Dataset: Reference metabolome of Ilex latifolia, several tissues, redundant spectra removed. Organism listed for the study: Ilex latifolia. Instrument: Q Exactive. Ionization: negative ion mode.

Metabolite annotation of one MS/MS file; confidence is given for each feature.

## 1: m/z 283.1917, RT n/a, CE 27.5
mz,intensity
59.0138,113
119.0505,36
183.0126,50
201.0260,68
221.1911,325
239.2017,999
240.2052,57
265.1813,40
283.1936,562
Composition C16H27O4-; not identified further. Class: Fatty Acyls.
Peak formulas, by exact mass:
  59.0138 = C2H3O2-
  221.1911 = C15H25O- (loss of CH2O3)
  239.2017 = C15H27O2- (loss of CO2)
  283.1936 = C16H27O4- precursor

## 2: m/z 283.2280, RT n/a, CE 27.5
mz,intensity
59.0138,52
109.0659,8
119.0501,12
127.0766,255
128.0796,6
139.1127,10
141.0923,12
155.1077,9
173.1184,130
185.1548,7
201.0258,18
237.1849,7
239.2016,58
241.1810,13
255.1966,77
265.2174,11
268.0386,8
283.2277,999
Composition C17H31O3-; not identified further.
Peak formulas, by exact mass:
  59.0138 = C2H3O2-
  119.0501 = C8H7O- (loss of C9H24O2)
  127.0766 = C7H11O2- (loss of C10H20O)
  141.0923 = C8H13O2- (loss of C9H18O)
  173.1184 = C9H17O3- (loss of C8H14)
  239.2016 = C15H27O2- (loss of C2H4O)
  241.1810 = C14H25O3- (loss of C3H6)
  255.1966 = C15H27O3- (loss of C2H4)
  265.2174 = C17H29O2- (loss of H2O)
  283.2277 = C17H31O3- precursor

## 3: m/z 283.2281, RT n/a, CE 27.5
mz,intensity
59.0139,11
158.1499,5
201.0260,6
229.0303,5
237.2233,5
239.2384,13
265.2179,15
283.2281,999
Composition C17H31O3-; not identified further.
Peak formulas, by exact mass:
  59.0139 = C2H3O2-
  237.2233 = C16H29O- (loss of CH2O2)
  239.2384 = C16H31O- (loss of CO2)
  265.2179 = C17H29O2- (loss of H2O)
  283.2281 = C17H31O3- precursor

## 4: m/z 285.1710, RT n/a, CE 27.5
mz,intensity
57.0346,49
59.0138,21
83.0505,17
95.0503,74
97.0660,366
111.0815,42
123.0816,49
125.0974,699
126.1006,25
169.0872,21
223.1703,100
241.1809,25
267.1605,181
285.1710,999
Composition C15H25O5-; not identified further. Class: Fatty Acyls.
Peak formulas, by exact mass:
  57.0346 = C3H5O-
  95.0503 = C6H7O- (loss of C9H18O4)
  97.0660 = C6H9O- (loss of C9H16O4)
  111.0815 = C7H11O- (loss of C8H14O4)
  123.0816 = C8H11O- (loss of C7H14O4)
  125.0974 = C8H13O- (loss of C7H12O4)
  223.1703 = C14H23O2- (loss of CH2O3)
  267.1605 = C15H23O4- (loss of H2O)
  285.1710 = C15H25O5- precursor

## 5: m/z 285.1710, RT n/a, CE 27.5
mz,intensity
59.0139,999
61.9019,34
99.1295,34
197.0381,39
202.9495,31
Composition C15H25O5-; not identified further.
Peak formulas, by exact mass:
  59.0139 = C2H3O2-

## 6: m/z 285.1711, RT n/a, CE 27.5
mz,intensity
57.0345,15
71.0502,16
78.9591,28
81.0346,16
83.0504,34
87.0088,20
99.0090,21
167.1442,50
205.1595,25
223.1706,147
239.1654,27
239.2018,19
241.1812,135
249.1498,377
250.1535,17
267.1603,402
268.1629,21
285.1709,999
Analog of 4-Oxododecanedioic acid (O=C(O)CCCCCCCC(=O)CCC(=O)O); mass difference +42.0470, +C3H6. Formula C15H26O5, [M-H]-. Reads as C3H6 more (longer chain). Treat the relationship as a lead only.
Peak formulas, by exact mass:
  57.0345 = C3H5O-
  71.0502 = C4H7O-
  83.0504 = C5H7O-
  99.0090 = C4H3O3- (loss of C11H22O2)
  167.1442 = C11H19O- (loss of C4H6O4)
  205.1595 = C14H21O- (loss of CH4O4)
  223.1706 = C14H23O2- (loss of CH2O3)
  239.1654 = C14H23O3- (loss of CH2O2)
  241.1812 = C14H25O3- (loss of CO2)
  249.1498 = C15H21O3- (loss of 2 H2O)
  267.1603 = C15H23O4- (loss of H2O)
  285.1709 = C15H25O5- precursor

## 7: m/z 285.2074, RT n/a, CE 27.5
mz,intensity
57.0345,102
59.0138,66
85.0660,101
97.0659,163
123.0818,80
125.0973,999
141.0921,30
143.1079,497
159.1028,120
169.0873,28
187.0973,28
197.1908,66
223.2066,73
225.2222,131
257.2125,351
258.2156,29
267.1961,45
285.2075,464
Composition C16H29O4-; not identified further.
Peak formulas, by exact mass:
  57.0345 = C3H5O-
  59.0138 = C2H3O2-
  85.0660 = C5H9O-
  97.0659 = C6H9O- (loss of C10H20O3)
  123.0818 = C8H11O- (loss of C8H18O3)
  125.0973 = C8H13O- (loss of C8H16O3)
  143.1079 = C8H15O2- (loss of C8H14O2)
  159.1028 = C8H15O3- (loss of C8H14O)
  197.1908 = C13H25O- (loss of C3H4O3)
  223.2066 = C15H27O- (loss of CH2O3)
  257.2125 = C15H29O3- (loss of CO)
  285.2075 = C16H29O4- precursor

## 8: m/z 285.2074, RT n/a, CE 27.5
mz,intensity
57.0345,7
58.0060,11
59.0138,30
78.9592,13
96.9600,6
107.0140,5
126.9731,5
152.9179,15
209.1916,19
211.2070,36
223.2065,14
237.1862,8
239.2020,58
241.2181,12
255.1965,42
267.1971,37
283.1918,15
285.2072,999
Composition C16H29O4-; not identified further.
Peak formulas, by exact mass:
  57.0345 = C3H5O-
  59.0138 = C2H3O2-
  209.1916 = C14H25O- (loss of C2H4O3)
  211.2070 = C14H27O- (loss of C2H2O3)
  223.2065 = C15H27O- (loss of CH2O3)
  237.1862 = C15H25O2- (loss of CH4O2)
  239.2020 = C15H27O2- (loss of CH2O2)
  241.2181 = C15H29O2- (loss of CO2)
  255.1965 = C15H27O3- (loss of CH2O)
  267.1971 = C16H27O3- (loss of H2O)
  285.2072 = C16H29O4- precursor

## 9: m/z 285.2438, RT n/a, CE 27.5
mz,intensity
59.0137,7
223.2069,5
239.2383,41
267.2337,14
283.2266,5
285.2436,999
Composition C17H33O3-; not identified further.
Peak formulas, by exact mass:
  59.0137 = C2H3O2-
  223.2069 = C15H27O- (loss of C2H6O2)
  239.2383 = C16H31O- (loss of CH2O2)
  267.2337 = C17H31O2- (loss of H2O)
  285.2436 = C17H33O3- precursor

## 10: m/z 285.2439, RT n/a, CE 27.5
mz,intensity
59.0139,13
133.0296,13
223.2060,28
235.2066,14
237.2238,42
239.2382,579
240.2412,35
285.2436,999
Composition C17H33O3-; not identified further.
Peak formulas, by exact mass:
  237.2238 = C16H29O- (loss of CH4O2)
  239.2382 = C16H31O- (loss of CH2O2)
  285.2436 = C17H33O3- precursor

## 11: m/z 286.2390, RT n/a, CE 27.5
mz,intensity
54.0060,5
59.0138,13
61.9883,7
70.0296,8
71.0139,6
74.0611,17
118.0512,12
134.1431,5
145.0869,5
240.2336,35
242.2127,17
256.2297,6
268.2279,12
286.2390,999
Composition C16H32NO3-; not identified further.
Peak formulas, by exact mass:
  59.0138 = C2H3O2-
  70.0296 = C3H4NO-
  71.0139 = C3H3O2-
  74.0611 = C3H8NO-
  118.0512 = C4H8NO3- (loss of C12H24)
  145.0869 = C7H13O3- (loss of C9H19N)
  240.2336 = C15H30NO- (loss of CH2O2)
  242.2127 = C14H28NO2- (loss of C2H4O)
  256.2297 = C15H30NO2- (loss of CH2O)
  268.2279 = C16H30NO2- (loss of H2O)
  286.2390 = C16H32NO3- precursor

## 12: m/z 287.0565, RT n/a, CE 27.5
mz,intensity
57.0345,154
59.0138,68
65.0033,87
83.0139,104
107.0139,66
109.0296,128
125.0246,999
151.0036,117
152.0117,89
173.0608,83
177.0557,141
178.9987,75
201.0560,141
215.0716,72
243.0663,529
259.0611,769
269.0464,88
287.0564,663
Neutral formula C15H12O6 ([M-H]-); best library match Dihydrokaempferol, SMILES O=C1c2c(O)cc(O)cc2OC(c2ccc(O)cc2)C1O. Alternative with the same formula: Maesopsin (O=C1c2c(O)cc(O)cc2OC1(O)Cc1ccc(O)cc1).
Peak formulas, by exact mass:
  57.0345 = C3H5O-
  65.0033 = C4HO-
  83.0139 = C4H3O2-
  109.0296 = C6H5O2- (loss of C9H6O4)
  125.0246 = C6H5O3- (loss of C9H6O3)
  173.0608 = C11H9O2- (loss of C4H2O4)
  201.0560 = C12H9O3- (loss of C3H2O3)
  215.0716 = C13H11O3- (loss of C2O3)
  243.0663 = C14H11O4- (loss of CO2)
  259.0611 = C14H11O5- (loss of CO)
  269.0464 = C15H9O5- (loss of H2O)
  287.0564 = C15H11O6- precursor

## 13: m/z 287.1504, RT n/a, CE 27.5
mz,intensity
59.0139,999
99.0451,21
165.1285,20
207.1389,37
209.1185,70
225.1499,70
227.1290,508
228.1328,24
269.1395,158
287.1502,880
Composition C14H23O6-; not identified further.
Peak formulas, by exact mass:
  59.0139 = C2H3O2-
  209.1185 = C12H17O3- (loss of C2H6O3)
  225.1499 = C13H21O3- (loss of CH2O3)
  227.1290 = C12H19O4- (loss of C2H4O2)
  269.1395 = C14H21O5- (loss of H2O)
  287.1502 = C14H23O6- precursor

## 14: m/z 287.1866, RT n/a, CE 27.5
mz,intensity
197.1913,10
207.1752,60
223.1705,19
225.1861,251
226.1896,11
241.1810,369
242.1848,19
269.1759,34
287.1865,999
Composition C15H27O5-; not identified further.
Peak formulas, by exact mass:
  207.1752 = C14H23O- (loss of CH4O4)
  223.1705 = C14H23O2- (loss of CH2O2 + H2O)
  225.1861 = C14H25O2- (loss of CH2O3)
  241.1810 = C14H25O3- (loss of CH2O2)
  269.1759 = C15H25O4- (loss of H2O)
  287.1865 = C15H27O5- precursor

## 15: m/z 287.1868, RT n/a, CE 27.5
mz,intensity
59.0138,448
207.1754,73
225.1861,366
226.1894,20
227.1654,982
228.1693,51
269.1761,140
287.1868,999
Composition C15H27O5-; not identified further.
Peak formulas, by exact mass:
  59.0138 = C2H3O2-
  207.1754 = C14H23O- (loss of CH4O4)
  225.1861 = C14H25O2- (loss of CH2O3)
  227.1654 = C13H23O3- (loss of C2H4O2)
  269.1761 = C15H25O4- (loss of H2O)
  287.1868 = C15H27O5- precursor

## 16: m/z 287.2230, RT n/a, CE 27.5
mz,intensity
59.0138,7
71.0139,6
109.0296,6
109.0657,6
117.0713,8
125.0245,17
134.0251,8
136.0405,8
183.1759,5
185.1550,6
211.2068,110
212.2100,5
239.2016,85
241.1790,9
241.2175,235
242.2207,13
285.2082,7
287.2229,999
Composition C16H31O4-; not identified further. Class: Fatty Acyls.
Peak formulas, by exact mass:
  211.2068 = C14H27O- (loss of C2H4O3)
  239.2016 = C15H27O2- (loss of CH4O2)
  241.2175 = C15H29O2- (loss of CH2O2)
  287.2229 = C16H31O4- precursor

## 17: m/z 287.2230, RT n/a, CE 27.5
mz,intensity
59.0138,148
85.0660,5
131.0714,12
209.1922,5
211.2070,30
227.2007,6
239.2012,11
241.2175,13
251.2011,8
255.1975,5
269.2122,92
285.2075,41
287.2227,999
Composition C16H31O4-; not identified further.
Peak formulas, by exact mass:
  59.0138 = C2H3O2-
  131.0714 = C6H11O3- (loss of C10H20O)
  211.2070 = C14H27O- (loss of C2H4O3)
  239.2012 = C15H27O2- (loss of CH4O2)
  241.2175 = C15H29O2- (loss of CH2O2)
  269.2122 = C16H29O3- (loss of H2O)
  287.2227 = C16H31O4- precursor

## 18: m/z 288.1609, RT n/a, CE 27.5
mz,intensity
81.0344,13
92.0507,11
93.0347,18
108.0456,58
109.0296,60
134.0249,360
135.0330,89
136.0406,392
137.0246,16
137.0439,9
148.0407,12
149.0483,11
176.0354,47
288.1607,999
Ion C17H22NO3-, likely [M-H]- of C17H23NO3; structure open.
Peak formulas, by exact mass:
  93.0347 = C6H5O- (loss of C11H17NO2)
  108.0456 = C6H6NO- (loss of C11H16O2)
  109.0296 = C6H5O2- (loss of C11H17NO)
  134.0249 = C7H4NO2- (loss of C10H18O)
  135.0330 = C7H5NO2-•
  136.0406 = C7H6NO2- (loss of C10H16O)
  137.0246 = C7H5O3- (loss of C10H17N)
  176.0354 = C9H6NO3- (loss of C8H16)
  288.1607 = C17H22NO3- precursor

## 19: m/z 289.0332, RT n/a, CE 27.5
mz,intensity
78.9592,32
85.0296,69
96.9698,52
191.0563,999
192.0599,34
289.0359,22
Ion C7H14O10P-, likely [M-H]- of C7H15O10P; structure open.
Ranked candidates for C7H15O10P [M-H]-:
  O=C(O)C(O)CC(O)C(O)C(O)COP(=O)(O)O (in silico) 14%
  CC(O)(C(=O)O)C(O)C(O)C(O)COP(=O)(O)O (in silico) 7%
  none of these 79%
Peak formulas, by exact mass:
  85.0296 = C4H5O2-
  96.9698 = H2O4P- (loss of C7H12O6)
  191.0563 = C7H11O6- (loss of H3PO4)
  289.0359 = C7H14O10P- precursor

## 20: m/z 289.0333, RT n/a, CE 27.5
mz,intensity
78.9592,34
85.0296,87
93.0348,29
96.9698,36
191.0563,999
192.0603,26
Ion C7H14O10P-, likely [M-H]- of C7H15O10P; structure open.
Ranked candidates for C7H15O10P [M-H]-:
  O=C(O)C(O)CC(O)C(O)C(O)COP(=O)(O)O (in silico) 14%
  CC(O)(C(=O)O)C(O)C(O)C(O)COP(=O)(O)O (in silico) 7%
  none of these 79%
Peak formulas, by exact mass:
  85.0296 = C4H5O2-
  191.0563 = C7H11O6- (loss of H3PO4)

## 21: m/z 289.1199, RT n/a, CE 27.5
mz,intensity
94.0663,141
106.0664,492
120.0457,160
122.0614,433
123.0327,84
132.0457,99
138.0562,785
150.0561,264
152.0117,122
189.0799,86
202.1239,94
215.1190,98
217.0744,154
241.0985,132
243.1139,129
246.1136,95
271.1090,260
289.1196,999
Composition C15H17N2O4-; not identified further.
Peak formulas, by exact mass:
  94.0663 = C6H8N- (loss of C9H9NO4)
  106.0664 = C7H8N- (loss of C8H9NO4)
  120.0457 = C7H6NO- (loss of C8H11NO3)
  122.0614 = C7H8NO- (loss of C8H9NO3)
  123.0327 = C6H5NO2-•
  132.0457 = C8H6NO- (loss of C7H11NO3)
  138.0562 = C7H8NO2- (loss of C8H9NO2)
  150.0561 = C8H8NO2- (loss of C7H9NO2)
  152.0117 = C7H4O4-•
  189.0799 = C11H11NO2-•
  202.1239 = C13H16NO- (loss of C2HNO3)
  215.1190 = C13H15N2O- (loss of C2H2O3)
  217.0744 = C12H11NO3-•
  241.0985 = C14H13N2O2- (loss of CH4O2)
  243.1139 = C14H15N2O2- (loss of CH2O2)
  246.1136 = C14H16NO3- (loss of HNCO)
  271.1090 = C15H15N2O3- (loss of H2O)
  289.1196 = C15H17N2O4- precursor

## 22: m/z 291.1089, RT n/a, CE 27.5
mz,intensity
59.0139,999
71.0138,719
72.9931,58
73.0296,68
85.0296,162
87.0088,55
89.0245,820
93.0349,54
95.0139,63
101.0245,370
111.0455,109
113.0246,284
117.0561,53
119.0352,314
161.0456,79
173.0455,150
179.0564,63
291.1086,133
Ion C12H19O8-, likely [M-H]- of C12H20O8; structure open.
Ranked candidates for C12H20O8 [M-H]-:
  CC(=CCCOC1OC(CO)C(O)C(O)C1O)C(=O)O 6%
  O=C(O)CC=CCCOC1OC(CO)C(O)C(O)C1O (in silico) 4%
  none of these 90%
Peak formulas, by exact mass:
  59.0139 = C2H3O2-
  71.0138 = C3H3O2-
  72.9931 = C2HO3-
  73.0296 = C3H5O2-
  85.0296 = C4H5O2-
  87.0088 = C3H3O3-
  89.0245 = C3H5O3-
  93.0349 = C6H5O- (loss of C6H14O7)
  95.0139 = C5H3O2- (loss of C7H16O6)
  101.0245 = C4H5O3- (loss of C8H14O5)
  111.0455 = C6H7O2- (loss of C6H12O6)
  113.0246 = C5H5O3- (loss of C7H14O5)
  117.0561 = C5H9O3- (loss of C7H10O5)
  119.0352 = C4H7O4- (loss of C8H12O4)
  161.0456 = C6H9O5- (loss of C6H10O3)
  173.0455 = C7H9O5- (loss of C5H10O3)
  179.0564 = C6H11O6- (loss of C6H8O2)
  291.1086 = C12H19O8- precursor

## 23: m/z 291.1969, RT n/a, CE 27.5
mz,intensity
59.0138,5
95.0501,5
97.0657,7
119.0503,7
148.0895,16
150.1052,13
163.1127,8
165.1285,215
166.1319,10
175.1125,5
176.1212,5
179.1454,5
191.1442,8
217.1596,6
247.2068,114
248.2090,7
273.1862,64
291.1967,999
Composition C18H27O3-; not identified further. Class: Fatty Acyls.
Peak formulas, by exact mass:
  165.1285 = C11H17O- (loss of C7H10O2)
  247.2068 = C17H27O- (loss of CO2)
  273.1862 = C18H25O2- (loss of H2O)
  291.1967 = C18H27O3- precursor

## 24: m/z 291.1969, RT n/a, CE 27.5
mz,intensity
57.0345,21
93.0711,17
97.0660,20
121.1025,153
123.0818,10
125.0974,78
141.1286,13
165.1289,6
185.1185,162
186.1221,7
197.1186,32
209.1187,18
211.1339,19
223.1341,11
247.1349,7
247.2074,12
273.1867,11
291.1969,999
Composition C18H27O3-; not identified further. Class: Fatty Acyls.
Peak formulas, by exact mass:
  57.0345 = C3H5O-
  93.0711 = C7H9- (loss of C11H18O3)
  97.0660 = C6H9O- (loss of C12H18O2)
  121.1025 = C9H13- (loss of C9H14O3)
  123.0818 = C8H11O- (loss of C10H16O2)
  125.0974 = C8H13O- (loss of C10H14O2)
  141.1286 = C9H17O- (loss of C9H10O2)
  185.1185 = C10H17O3- (loss of C8H10)
  197.1186 = C11H17O3- (loss of C7H10)
  209.1187 = C12H17O3- (loss of C6H10)
  211.1339 = C12H19O3- (loss of C6H8)
  223.1341 = C13H19O3- (loss of C5H8)
  247.1349 = C15H19O3- (loss of C3H8)
  247.2074 = C17H27O- (loss of CO2)
  273.1867 = C18H25O2- (loss of H2O)
  291.1969 = C18H27O3- precursor

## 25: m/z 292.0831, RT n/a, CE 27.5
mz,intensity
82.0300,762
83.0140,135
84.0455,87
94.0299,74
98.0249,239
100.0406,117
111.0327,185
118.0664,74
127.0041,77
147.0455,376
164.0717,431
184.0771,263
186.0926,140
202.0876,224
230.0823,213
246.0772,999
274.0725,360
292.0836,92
Composition C14H14NO6-; not identified further. Class: Carboxylic acids and derivatives.
Peak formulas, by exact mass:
  82.0300 = C4H4NO-
  83.0140 = C4H3O2-
  84.0455 = C4H6NO-
  94.0299 = C5H4NO- (loss of C9H10O5)
  98.0249 = C4H4NO2- (loss of C10H10O4)
  100.0406 = C4H6NO2- (loss of C10H8O4)
  111.0327 = C5H5NO2-•
  118.0664 = C8H8N- (loss of C6H6O6)
  127.0041 = C5H3O4- (loss of C9H11NO2)
  147.0455 = C9H7O2- (loss of C5H7NO4)
  164.0717 = C9H10NO2- (loss of C5H4O4)
  184.0771 = C12H10NO- (loss of C2H4O5)
  186.0926 = C12H12NO- (loss of C2H2O5)
  202.0876 = C12H12NO2- (loss of C2H2O4)
  230.0823 = C13H12NO3- (loss of CH2O3)
  246.0772 = C13H12NO4- (loss of CH2O2)
  274.0725 = C14H12NO5- (loss of H2O)
  292.0836 = C14H14NO6- precursor

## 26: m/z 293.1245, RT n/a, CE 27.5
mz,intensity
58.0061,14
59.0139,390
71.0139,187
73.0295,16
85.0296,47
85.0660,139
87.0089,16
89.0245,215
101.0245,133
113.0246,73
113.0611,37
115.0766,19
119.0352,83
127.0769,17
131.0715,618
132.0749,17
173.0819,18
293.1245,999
Ion C12H21O8-, likely [M-H]- of C12H22O8; structure open.
Peak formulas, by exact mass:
  59.0139 = C2H3O2-
  71.0139 = C3H3O2-
  85.0296 = C4H5O2-
  85.0660 = C5H9O-
  89.0245 = C3H5O3-
  101.0245 = C4H5O3- (loss of C8H16O5)
  113.0246 = C5H5O3- (loss of C7H16O5)
  113.0611 = C6H9O2- (loss of C6H12O6)
  119.0352 = C4H7O4- (loss of C8H14O4)
  131.0715 = C6H11O3- (loss of C6H10O5)
  293.1245 = C12H21O8- precursor

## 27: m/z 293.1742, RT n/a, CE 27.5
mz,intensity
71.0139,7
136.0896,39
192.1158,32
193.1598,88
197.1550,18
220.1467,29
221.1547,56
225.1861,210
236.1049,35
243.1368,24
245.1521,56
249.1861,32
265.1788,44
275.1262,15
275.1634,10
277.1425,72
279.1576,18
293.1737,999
Unknown.

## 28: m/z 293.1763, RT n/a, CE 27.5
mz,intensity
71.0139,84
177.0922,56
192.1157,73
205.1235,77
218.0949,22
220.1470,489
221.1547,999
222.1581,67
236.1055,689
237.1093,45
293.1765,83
Unassigned.

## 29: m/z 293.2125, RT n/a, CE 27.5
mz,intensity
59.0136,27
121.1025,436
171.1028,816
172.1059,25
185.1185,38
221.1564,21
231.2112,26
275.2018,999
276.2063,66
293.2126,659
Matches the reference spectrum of FA 18:3;O: C18H30O3, ion [M-H]-.
Peak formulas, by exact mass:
  59.0136 = C2H3O2-
  121.1025 = C9H13- (loss of C9H16O3)
  171.1028 = C9H15O3- (loss of C9H14)
  185.1185 = C10H17O3- (loss of C8H12)
  275.2018 = C18H27O2- (loss of H2O)
  293.2126 = C18H29O3- precursor
